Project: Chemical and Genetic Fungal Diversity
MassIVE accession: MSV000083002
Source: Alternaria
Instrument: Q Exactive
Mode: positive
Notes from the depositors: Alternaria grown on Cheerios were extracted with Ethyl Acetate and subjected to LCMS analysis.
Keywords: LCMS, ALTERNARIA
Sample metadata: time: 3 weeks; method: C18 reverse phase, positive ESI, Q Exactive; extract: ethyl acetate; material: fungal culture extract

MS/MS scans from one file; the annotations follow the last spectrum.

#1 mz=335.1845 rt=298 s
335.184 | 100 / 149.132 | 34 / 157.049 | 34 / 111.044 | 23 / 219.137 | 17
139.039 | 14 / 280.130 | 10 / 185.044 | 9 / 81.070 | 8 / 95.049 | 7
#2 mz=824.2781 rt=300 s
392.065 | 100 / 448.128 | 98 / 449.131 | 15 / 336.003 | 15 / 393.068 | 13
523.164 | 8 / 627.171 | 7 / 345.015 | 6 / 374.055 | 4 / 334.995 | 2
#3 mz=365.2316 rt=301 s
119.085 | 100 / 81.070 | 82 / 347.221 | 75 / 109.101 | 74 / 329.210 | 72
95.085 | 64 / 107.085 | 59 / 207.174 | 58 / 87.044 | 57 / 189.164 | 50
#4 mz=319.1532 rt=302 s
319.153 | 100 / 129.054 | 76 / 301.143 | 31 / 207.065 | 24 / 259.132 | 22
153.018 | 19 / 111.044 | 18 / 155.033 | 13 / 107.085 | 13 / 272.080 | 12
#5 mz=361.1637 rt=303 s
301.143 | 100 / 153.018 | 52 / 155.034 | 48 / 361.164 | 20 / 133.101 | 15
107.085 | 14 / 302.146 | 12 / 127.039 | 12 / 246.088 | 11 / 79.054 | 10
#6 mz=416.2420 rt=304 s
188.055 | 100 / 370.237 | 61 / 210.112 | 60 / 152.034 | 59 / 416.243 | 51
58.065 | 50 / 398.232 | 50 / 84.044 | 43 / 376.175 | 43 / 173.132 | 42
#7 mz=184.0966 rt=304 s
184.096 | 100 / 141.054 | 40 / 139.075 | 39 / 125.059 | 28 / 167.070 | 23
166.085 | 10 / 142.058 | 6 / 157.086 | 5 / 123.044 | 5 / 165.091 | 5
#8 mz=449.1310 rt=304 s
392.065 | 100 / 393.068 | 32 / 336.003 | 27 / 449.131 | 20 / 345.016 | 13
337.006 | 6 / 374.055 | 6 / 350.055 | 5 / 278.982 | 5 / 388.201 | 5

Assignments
1 (335.1845): Ion formula probably C19H27O5+. Confidence 0.79.
2 (824.2781): Unassigned.
3 (365.2316): The ion is C21H33O5+. Class: Prenol lipids.
4 (319.1532): The ion is C18H23O5+.
5 (361.1637): The ion is C20H25O6+.
6 (416.2420): Ion C24H34NO5+, likely [M+H]+ of C24H33NO5; structure open.
7 (184.0966): Fragments: 141.054 C7H9O3+, 139.075 C8H11O2+, 125.059 C7H9O2+. The ion is C9H14NO3+. Confidence 1.00.
8 (449.1310): Not annotated.
